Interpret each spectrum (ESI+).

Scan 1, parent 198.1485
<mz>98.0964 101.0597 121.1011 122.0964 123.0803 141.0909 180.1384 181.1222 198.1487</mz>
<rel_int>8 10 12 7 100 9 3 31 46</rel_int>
Ion formula C11H20NO2+; adduct and structure open. Confidence 1.00. Eluted at 703 s.
Peaks:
  98.0964 C6H12N+ loss of C5H8O2
  101.0597 C5H9O2+ loss of C6H11N
  121.1011 C9H13+ loss of C2H7NO2
  122.0964 C8H12N+ loss of C3H8O2
  123.0803 C8H11O+ loss of C3H9NO
  141.0909 C8H13O2+ loss of C3H7N
  181.1222 C11H17O2+ loss of NH3
  198.1487 C11H20NO2+ (precursor)

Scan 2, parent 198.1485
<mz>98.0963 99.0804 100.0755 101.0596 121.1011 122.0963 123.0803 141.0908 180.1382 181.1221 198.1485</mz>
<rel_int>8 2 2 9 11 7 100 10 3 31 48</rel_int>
Ion formula C11H20NO2+; adduct and structure open. Confidence 1.00. Eluted at 682 s.
Peaks:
  98.0963 C6H12N+ loss of C5H8O2
  101.0596 C5H9O2+ loss of C6H11N
  121.1011 C9H13+ loss of C2H7NO2
  122.0963 C8H12N+ loss of C3H8O2
  123.0803 C8H11O+ loss of C3H9NO
  141.0908 C8H13O2+ loss of C3H7N
  181.1221 C11H17O2+ loss of NH3
  198.1485 C11H20NO2+ (precursor)

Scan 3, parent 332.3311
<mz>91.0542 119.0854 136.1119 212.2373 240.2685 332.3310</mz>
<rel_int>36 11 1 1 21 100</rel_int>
Ion formula C23H42N+; adduct and structure open. Confidence 1.00. Eluted at 644 s.
Peaks:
  91.0542 C7H7+
  119.0854 C9H11+
  212.2373 C14H30N+ loss of C9H12
  240.2685 C16H34N+ loss of C7H8
  332.3310 C23H42N+ (precursor)

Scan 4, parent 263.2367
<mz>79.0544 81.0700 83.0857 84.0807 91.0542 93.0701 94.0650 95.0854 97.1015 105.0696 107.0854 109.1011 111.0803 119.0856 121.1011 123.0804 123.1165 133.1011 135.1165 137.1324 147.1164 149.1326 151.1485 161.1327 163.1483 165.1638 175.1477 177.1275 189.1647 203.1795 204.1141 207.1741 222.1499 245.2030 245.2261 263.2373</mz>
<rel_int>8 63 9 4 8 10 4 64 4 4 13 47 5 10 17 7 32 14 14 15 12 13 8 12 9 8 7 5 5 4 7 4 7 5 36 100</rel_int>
Ion formula C18H31O+; adduct and structure open. Confidence 0.99. Eluted at 646 s.
Peaks:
  79.0544 C6H7+ loss of C12H24O
  81.0700 C6H9+ loss of C12H22O
  83.0857 C6H11+ loss of C12H20O
  91.0542 C7H7+ loss of C11H24O
  93.0701 C7H9+ loss of C11H22O
  95.0854 C7H11+ loss of C11H20O
  97.1015 C7H13+ loss of C11H18O
  105.0696 C8H9+ loss of C10H22O
  107.0854 C8H11+ loss of C10H20O
  109.1011 C8H13+ loss of C10H18O
  111.0803 C7H11O+ loss of C11H20
  119.0856 C9H11+ loss of C9H20O
  121.1011 C9H13+ loss of C9H18O
  123.0804 C8H11O+ loss of C10H20
  123.1165 C9H15+ loss of C9H16O
  133.1011 C10H13+ loss of C8H18O
  135.1165 C10H15+ loss of C8H16O
  137.1324 C10H17+ loss of C8H14O
  147.1164 C11H15+ loss of C7H16O
  149.1326 C11H17+ loss of C7H14O
  151.1485 C11H19+ loss of C7H12O
  161.1327 C12H17+ loss of C6H14O
  163.1483 C12H19+ loss of C6H12O
  165.1638 C12H21+ loss of C6H10O
  175.1477 C13H19+ loss of C5H12O
  177.1275 C12H17O+ loss of C6H14
  189.1647 C14H21+ loss of C4H10O
  203.1795 C15H23+ loss of C3H8O
  207.1741 C14H23O+ loss of C4H8
  245.2261 C18H29+ loss of H2O
  263.2373 C18H31O+ (precursor)

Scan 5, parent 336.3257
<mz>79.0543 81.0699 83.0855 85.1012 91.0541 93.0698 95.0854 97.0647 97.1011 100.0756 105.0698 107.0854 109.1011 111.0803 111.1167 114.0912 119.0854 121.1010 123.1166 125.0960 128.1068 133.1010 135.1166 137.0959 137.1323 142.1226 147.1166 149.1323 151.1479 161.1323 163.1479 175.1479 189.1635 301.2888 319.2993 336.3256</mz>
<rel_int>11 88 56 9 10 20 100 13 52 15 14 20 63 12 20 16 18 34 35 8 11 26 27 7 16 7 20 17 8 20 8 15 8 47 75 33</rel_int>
C22H42NO+; most likely C22H41NO as [M+H]+. No structure assigned. Confidence 0.95. Eluted at 677 s.
Peaks:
  79.0543 C6H7+
  81.0699 C6H9+
  83.0855 C6H11+
  85.1012 C6H13+
  91.0541 C7H7+
  93.0698 C7H9+
  95.0854 C7H11+
  97.0647 C6H9O+
  97.1011 C7H13+
  100.0756 C5H10NO+
  105.0698 C8H9+
  107.0854 C8H11+
  109.1011 C8H13+
  111.0803 C7H11O+
  111.1167 C8H15+
  114.0912 C6H12NO+
  119.0854 C9H11+
  121.1010 C9H13+
  123.1166 C9H15+
  125.0960 C8H13O+
  128.1068 C7H14NO+
  133.1010 C10H13+
  135.1166 C10H15+
  137.0959 C9H13O+ loss of C13H29N
  137.1323 C10H17+ loss of C12H25NO
  142.1226 C8H16NO+ loss of C14H26
  147.1166 C11H15+ loss of C11H27NO
  149.1323 C11H17+ loss of C11H25NO
  151.1479 C11H19+ loss of C11H23NO
  161.1323 C12H17+ loss of C10H25NO
  163.1479 C12H19+ loss of C10H23NO
  175.1479 C13H19+ loss of C9H23NO
  301.2888 C22H37+ loss of H2O + NH3
  319.2993 C22H39O+ loss of NH3
  336.3256 C22H42NO+ (precursor)

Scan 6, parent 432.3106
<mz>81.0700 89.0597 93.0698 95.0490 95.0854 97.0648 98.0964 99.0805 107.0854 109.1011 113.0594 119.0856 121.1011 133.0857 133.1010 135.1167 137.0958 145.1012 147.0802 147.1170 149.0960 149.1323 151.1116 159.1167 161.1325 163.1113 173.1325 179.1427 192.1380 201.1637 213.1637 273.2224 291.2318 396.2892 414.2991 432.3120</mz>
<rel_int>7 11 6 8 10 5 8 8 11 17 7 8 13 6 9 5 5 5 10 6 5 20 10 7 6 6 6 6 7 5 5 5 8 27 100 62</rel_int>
Ion formula C26H42NO4+; adduct and structure open. Confidence 1.00. Eluted at 670 s.
Peaks:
  81.0700 C6H9+
  93.0698 C7H9+
  95.0490 C6H7O+
  95.0854 C7H11+
  97.0648 C6H9O+
  98.0964 C6H12N+
  99.0805 C6H11O+
  107.0854 C8H11+
  109.1011 C8H13+
  113.0594 C6H9O2+
  119.0856 C9H11+
  121.1011 C9H13+
  133.1010 C10H13+
  135.1167 C10H15+
  137.0958 C9H13O+
  145.1012 C11H13+
  147.0802 C10H11O+
  147.1170 C11H15+
  149.0960 C10H13O+
  149.1323 C11H17+
  151.1116 C10H15O+
  159.1167 C12H15+
  161.1325 C12H17+
  163.1113 C11H15O+
  173.1325 C13H17+
  179.1427 C12H19O+
  192.1380 C12H18NO+
  201.1637 C15H21+
  213.1637 C16H21+
  291.2318 C19H31O2+ loss of C7H11NO2
  396.2892 C26H38NO2+ loss of 2 H2O
  414.2991 C26H40NO3+ loss of H2O
  432.3120 C26H42NO4+ (precursor)

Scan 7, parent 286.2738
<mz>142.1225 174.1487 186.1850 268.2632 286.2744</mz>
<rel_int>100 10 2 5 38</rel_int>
Ion formula C17H36NO2+; adduct and structure open. Confidence 0.99. Eluted at 655 s.
Peaks:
  142.1225 C8H16NO+ loss of C9H20O
  174.1487 C9H20NO2+ loss of C8H16
  268.2632 C17H34NO+ loss of H2O
  286.2744 C17H36NO2+ (precursor)

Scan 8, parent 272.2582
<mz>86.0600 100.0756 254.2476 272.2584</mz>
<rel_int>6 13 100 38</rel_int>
C16H34NO2+; most likely C16H33NO2 as [M+H]+. No structure assigned. Confidence 0.81. Eluted at 638 s.
Peaks:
  86.0600 C4H8NO+ loss of C12H26O
  100.0756 C5H10NO+ loss of C11H24O
  254.2476 C16H32NO+ loss of H2O
  272.2584 C16H34NO2+ (precursor)
Structure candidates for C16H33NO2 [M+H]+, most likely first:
  CCCCCCCCCCCCN1CCOC(O)C1 (in silico), p=11%
  other, p=89%

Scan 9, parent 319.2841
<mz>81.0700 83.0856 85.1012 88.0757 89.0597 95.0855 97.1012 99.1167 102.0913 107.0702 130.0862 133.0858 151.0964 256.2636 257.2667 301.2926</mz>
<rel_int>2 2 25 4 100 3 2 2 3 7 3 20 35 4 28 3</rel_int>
Level 3: C18H38O4 | [M+H]+ | Triethylene Glycol Monododecyl Ether or isomer | C(CCCC)CCCCCCCOCCOCCOCCO Chain, branch and double-bond positions are not determined. Eluted at 641 s.
Peaks:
  85.1012 C6H13+
  97.1012 C7H13+
  99.1167 C7H15+
  107.0702 C4H11O3+
  151.0964 C6H15O4+ loss of C12H24

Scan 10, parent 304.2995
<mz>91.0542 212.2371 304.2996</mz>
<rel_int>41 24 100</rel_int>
Ion formula C21H38N+; adduct and structure open. Confidence 1.00. Eluted at 699 s.
Peaks:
  91.0542 C7H7+
  212.2371 C14H30N+ loss of C7H8
  304.2996 C21H38N+ (precursor)

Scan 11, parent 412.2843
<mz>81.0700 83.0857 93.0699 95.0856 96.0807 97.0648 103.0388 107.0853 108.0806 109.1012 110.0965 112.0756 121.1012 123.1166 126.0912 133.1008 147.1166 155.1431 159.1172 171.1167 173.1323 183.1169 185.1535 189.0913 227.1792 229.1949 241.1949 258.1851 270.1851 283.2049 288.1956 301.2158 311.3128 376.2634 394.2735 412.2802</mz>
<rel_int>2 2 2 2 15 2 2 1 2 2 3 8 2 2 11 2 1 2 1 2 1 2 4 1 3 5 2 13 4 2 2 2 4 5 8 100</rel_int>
Unknown. Eluted at 671 s.

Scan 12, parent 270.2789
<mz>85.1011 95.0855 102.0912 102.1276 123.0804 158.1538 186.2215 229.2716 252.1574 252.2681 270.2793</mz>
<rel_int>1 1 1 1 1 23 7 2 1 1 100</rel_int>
C17H36NO+; most likely C17H35NO as [M+H]+. No structure assigned. Confidence 0.94. Eluted at 661 s.
Peaks:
  102.1276 C6H16N+ loss of C11H20O
  158.1538 C9H20NO+ loss of C8H16
  186.2215 C12H28N+ loss of C5H8O
  270.2793 C17H36NO+ (precursor)
Structure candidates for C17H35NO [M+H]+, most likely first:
  9-(octylamino)nonan-2-one, CCCCCCCCNCCCCCCCC(C)=O, p=30%
  N-octylnonanamide, CCCCCCCCNC(=O)CCCCCCCC, p=15%
  7-methyl-N-octyloctanamide, CCCCCCCCNC(=O)CCCCCC(C)C, p=8%
  N-dodecylpentanamide, CCCCCCCCCCCCNC(=O)CCCC, p=4%
  other, p=43%

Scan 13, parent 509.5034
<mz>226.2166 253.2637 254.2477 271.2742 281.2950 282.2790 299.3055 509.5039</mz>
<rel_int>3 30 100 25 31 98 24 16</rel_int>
C32H65N2O2+; most likely C32H64N2O2 as [M+H]+. No structure assigned. Confidence 0.93. Eluted at 674 s.
Peaks:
  253.2637 C16H33N2+
  254.2477 C16H32NO+
  271.2742 C16H35N2O+
  281.2950 C18H37N2+
  282.2790 C18H36NO+
  299.3055 C18H39N2O+
  509.5039 C32H65N2O2+ (precursor)
Structure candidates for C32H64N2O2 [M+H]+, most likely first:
  N-[2-(tetradecanoylamino)ethyl]hexadecanamide, CCCCCCCCCCCCCCCC(=O)NCCNC(=O)CCCCCCCCCCCCC, p=50%
  other, p=50%

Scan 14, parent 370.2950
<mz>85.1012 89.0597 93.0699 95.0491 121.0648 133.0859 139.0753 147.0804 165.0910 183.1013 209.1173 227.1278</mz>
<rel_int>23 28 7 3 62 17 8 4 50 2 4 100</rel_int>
C21H40NO4+; most likely C21H36O4 as [M+NH4]+. No structure assigned. Class: Phenol ethers. Confidence 0.99. Eluted at 631 s.
Peaks:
  85.1012 C6H13+
  93.0699 C7H9+
  121.0648 C8H9O+
  139.0753 C8H11O2+
  165.0910 C10H13O2+
  227.1278 C12H19O4+ loss of C9H21N
Structure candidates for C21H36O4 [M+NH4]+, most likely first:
  CCCCCCC(C)(C)c1ccc(OCCOCCOCCO)cc1, p=29%
  other, p=71%

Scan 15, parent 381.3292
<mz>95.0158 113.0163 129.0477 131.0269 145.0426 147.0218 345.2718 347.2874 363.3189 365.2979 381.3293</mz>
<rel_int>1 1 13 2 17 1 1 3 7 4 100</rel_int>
No annotation. Eluted at 646 s.

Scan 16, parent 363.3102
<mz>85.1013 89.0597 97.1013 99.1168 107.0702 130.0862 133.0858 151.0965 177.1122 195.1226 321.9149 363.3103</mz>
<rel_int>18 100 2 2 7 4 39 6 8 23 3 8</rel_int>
Ion formula C20H43O5+; adduct and structure open. Confidence 1.00. Eluted at 640 s.
Peaks:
  85.1013 C6H13+
  107.0702 C4H11O3+
  151.0965 C6H15O4+
  195.1226 C8H19O5+ loss of C12H24
  363.3103 C20H43O5+ (precursor)

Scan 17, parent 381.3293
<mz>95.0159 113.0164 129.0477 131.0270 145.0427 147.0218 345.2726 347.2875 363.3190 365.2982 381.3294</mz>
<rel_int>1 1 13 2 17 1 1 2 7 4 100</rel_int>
No annotation. Eluted at 652 s.

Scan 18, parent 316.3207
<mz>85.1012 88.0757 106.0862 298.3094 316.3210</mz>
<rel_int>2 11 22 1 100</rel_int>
Ion formula C19H42NO2+; adduct and structure open. Confidence 1.00. Eluted at 703 s.
Peaks:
  85.1012 C6H13+
  298.3094 C19H40NO+ loss of H2O
  316.3210 C19H42NO2+ (precursor)

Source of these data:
Source given for the study: environmental samples
Mass spectrometer: Q Exactive
Study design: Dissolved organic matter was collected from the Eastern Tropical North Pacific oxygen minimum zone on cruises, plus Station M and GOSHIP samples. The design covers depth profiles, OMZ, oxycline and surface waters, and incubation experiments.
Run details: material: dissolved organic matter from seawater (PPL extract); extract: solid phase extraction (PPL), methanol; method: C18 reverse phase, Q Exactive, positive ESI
Project: Lab ETNP 2017 and 2018
